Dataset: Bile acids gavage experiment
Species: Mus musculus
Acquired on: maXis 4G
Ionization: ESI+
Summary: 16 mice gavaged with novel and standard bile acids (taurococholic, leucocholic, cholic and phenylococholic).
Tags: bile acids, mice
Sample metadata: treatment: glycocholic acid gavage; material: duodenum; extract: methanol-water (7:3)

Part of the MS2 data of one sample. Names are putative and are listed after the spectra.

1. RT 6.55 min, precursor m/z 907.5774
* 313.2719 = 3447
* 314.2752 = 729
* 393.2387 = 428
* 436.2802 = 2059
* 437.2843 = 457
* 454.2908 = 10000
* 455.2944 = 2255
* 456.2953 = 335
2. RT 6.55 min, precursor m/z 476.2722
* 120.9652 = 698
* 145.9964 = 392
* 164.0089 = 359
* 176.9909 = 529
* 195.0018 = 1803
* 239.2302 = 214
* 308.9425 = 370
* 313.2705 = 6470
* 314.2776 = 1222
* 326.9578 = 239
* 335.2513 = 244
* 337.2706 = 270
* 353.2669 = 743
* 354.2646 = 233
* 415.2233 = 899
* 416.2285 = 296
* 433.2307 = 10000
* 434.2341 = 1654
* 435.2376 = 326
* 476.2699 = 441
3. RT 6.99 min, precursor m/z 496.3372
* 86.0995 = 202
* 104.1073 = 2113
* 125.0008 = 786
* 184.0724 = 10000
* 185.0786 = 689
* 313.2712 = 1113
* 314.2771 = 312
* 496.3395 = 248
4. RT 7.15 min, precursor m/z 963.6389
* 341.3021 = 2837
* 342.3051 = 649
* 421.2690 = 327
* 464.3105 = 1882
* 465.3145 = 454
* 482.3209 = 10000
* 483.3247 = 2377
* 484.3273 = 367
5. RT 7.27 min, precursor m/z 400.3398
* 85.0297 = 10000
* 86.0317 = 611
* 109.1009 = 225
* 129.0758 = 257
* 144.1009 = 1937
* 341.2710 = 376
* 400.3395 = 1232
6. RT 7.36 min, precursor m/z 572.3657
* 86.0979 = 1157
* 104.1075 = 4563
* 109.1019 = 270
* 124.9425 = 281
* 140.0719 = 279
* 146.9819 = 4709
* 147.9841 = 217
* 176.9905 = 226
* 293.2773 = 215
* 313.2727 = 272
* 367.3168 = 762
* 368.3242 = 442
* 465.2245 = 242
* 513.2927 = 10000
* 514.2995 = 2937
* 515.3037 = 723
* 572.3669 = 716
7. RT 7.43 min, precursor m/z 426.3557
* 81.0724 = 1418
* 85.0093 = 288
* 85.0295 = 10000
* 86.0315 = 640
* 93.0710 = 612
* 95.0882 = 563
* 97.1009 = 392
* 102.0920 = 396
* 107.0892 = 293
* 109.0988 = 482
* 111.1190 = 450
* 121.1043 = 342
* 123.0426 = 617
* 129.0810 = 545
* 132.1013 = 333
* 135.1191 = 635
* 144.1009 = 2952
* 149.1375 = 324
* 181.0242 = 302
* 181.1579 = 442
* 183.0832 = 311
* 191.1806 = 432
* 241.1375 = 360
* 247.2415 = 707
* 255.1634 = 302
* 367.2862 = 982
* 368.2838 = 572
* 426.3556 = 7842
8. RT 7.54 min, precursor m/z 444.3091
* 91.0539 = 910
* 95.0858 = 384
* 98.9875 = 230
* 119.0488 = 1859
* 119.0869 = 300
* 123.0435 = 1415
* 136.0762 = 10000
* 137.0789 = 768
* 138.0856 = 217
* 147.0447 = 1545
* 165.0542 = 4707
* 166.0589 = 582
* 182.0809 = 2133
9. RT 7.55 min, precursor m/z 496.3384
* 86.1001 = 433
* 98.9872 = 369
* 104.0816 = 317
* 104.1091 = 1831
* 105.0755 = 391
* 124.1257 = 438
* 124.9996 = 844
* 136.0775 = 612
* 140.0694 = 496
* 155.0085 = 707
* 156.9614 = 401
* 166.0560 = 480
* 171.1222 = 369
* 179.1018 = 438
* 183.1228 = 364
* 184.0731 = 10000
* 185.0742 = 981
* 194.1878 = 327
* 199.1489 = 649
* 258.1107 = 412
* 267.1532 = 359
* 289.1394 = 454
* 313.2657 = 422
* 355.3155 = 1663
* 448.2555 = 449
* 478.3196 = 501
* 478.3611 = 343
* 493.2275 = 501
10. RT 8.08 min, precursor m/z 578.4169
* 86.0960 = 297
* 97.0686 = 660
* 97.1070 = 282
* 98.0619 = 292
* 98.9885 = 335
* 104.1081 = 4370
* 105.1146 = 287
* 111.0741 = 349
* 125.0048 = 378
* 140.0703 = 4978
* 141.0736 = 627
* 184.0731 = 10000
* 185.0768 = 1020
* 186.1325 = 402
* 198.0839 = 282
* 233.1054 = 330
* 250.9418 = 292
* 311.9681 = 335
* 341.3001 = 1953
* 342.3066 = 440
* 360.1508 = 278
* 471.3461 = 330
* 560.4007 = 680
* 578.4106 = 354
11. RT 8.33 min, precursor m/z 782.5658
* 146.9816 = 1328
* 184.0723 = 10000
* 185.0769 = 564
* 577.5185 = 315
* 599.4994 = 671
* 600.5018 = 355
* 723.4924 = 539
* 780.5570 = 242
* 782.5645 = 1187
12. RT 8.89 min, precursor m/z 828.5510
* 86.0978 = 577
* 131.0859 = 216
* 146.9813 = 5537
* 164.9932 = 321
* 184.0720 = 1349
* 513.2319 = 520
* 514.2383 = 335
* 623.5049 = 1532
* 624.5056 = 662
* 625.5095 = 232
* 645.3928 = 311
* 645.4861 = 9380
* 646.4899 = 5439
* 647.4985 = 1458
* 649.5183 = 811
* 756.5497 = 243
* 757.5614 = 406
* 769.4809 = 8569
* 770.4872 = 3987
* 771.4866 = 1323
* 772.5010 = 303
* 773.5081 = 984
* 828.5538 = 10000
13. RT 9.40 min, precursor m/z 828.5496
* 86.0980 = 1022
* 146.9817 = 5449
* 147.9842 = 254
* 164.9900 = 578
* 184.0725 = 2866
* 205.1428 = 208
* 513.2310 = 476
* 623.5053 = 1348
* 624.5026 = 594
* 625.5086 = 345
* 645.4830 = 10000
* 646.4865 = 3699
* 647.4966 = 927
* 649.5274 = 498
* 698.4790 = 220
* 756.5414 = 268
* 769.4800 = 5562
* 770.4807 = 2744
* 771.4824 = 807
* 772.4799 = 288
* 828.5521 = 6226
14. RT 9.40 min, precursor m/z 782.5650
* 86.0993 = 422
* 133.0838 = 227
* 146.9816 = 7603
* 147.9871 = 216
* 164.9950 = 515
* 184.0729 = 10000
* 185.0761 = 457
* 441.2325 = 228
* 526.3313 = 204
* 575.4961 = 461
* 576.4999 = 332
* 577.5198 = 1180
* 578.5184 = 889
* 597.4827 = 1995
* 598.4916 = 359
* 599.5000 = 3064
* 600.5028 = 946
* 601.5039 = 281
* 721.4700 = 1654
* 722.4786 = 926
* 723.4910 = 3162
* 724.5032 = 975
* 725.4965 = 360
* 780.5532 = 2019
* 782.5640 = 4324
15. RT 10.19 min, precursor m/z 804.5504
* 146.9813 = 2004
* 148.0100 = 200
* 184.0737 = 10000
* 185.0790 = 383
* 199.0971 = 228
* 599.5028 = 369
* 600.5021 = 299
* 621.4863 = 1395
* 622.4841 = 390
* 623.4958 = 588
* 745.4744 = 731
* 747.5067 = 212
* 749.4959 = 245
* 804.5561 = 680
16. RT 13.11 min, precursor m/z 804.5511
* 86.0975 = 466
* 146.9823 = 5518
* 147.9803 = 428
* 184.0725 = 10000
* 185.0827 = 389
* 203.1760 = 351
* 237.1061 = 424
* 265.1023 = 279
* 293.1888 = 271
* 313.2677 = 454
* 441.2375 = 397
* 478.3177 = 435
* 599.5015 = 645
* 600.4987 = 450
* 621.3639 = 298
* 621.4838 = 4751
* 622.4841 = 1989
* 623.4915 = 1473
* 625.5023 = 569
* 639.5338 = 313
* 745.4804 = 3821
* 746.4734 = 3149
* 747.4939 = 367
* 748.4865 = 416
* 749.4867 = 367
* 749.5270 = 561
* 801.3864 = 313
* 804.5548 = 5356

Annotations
1 (907.5774): Ion formula C42H89N2O14P2+; adduct and structure open. Class: Glycerophospholipids.
Peak assignments: m/z 436.2802 C21H43NO6P+; m/z 313.2719 C19H37O3+
2 (476.2722): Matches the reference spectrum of LPE 16:0: C21H44NO7P, ion [M+Na]+.
Peak assignments: m/z 476.2699 precursor; m/z 433.2307 C19H39NaO7P+ loss of C2H5N; m/z 415.2233 C19H37NaO6P+ loss of C2H7NO; m/z 353.2669 C19H38NaO4+; m/z 195.0018 C3H9NaO6P+; m/z 164.0089 C2H8NNaO4P+
3 (496.3372): [M+H]+ of LPC 16:0, C24H50NO7P (rule-based lipid annotation).
Peak assignments: m/z 496.3395 precursor; m/z 184.0724 C5H15NO4P+; m/z 104.1073 C5H14NO+
4 (963.6389): Ion formula C46H97N2O14P2+; adduct and structure open.
5 (400.3398): [M+H]+ of CAR 16:0, C23H45NO4 (rule-based lipid annotation).
Peak assignments: m/z 400.3395 precursor; m/z 144.1009 C7H14NO2+
6 (572.3657): Ion C28H56NNaO7P+, likely [M+Na]+ of C28H56NO7P; structure open.
Peak assignments: m/z 572.3669 precursor; m/z 513.2927 C25H47NaO7P+ loss of C3H9N; m/z 367.3168 C21H44NaO3+; m/z 146.9819 C2H5NaO4P+; m/z 104.1075 C5H14NO+
7 (426.3557): Level 3: CAR 18:1 | C25H47NO4 | [M+H]+.
Peak assignments: m/z 426.3556 precursor; m/z 247.2415 C18H31+; m/z 181.1579 C12H21O+; m/z 144.1009 C7H14NO2+
8 (444.3091): C27H41NO4, seen as [M+H]+: FA 18:2 amide of tyrosine.
Peak assignments: m/z 182.0809 C9H12NO3+; m/z 165.0542 C9H9O3+; m/z 147.0447 C9H7O2+; m/z 136.0762 C8H10NO+; m/z 123.0435 C7H7O2+; m/z 119.0488 C8H7O+; m/z 95.0858 C7H11+; m/z 91.0539 C7H7+
9 (496.3384): Ion formula C24H51NO7P+; adduct and structure open. Class: Glycerophospholipids.
Peak assignments: m/z 289.1394 C10H26O7P+; m/z 258.1107 C8H21NO6P+; m/z 199.1489 C15H19+; m/z 184.0731 C5H15NO4P+; m/z 124.9996 C2H6O4P+
10 (578.4169): Level 3: LPC 22:1 | C30H60NO7P | [M+H]+.
Peak assignments: m/z 184.0731 C5H15NO4P+; m/z 140.0703 C7H10NO2+
11 (782.5658): Ion formula C42H82NNaO8P+; adduct and structure open.
Peak assignments: m/z 782.5645 precursor; m/z 723.4924 C39H73NaO8P+ loss of C3H9N; m/z 599.4994 C37H68NaO4+; m/z 146.9816 C2H5NaO4P+
12 (828.5510): Ion formula C46H80NNaO8P+; adduct and structure open.
Peak assignments: m/z 828.5538 precursor; m/z 769.4809 C43H71NaO8P+ loss of C3H9N; m/z 623.5049 C41H67O4+; m/z 184.0720 C9H12O4+•; m/z 146.9813 C2H5NaO4P+
13 (828.5496): Ion formula C46H80NNaO8P+; adduct and structure open.
Peak assignments: m/z 828.5521 precursor; m/z 769.4800 C43H71NaO8P+ loss of C3H9N; m/z 649.5274 C38H75NaO4P+; m/z 146.9817 C2H5NaO4P+
14 (782.5650): Ion formula C42H82NNaO8P+; adduct and structure open.
Peak assignments: m/z 782.5640 precursor; m/z 723.4910 C39H73NaO8P+ loss of C3H9N; m/z 577.5198 C37H69O4+; m/z 146.9816 C2H5NaO4P+
15 (804.5504): [M+H]+ of PC 38:7, C46H78NO8P.
Peak assignments: m/z 804.5561 precursor; m/z 184.0737 C5H15NO4P+
16 (804.5511): Ion formula C44H80NNaO8P+; adduct and structure open. Class: Glycerophospholipids.
Peak assignments: m/z 804.5548 precursor; m/z 748.4865 C40H72NNaO8P+ loss of C4H8; m/z 746.4734 C40H70NNaO8P+ loss of C4H10; m/z 745.4804 C41H71NaO8P+ loss of C3H9N; m/z 147.9803 C3H3NO4P+; m/z 146.9823 C2H5NaO4P+
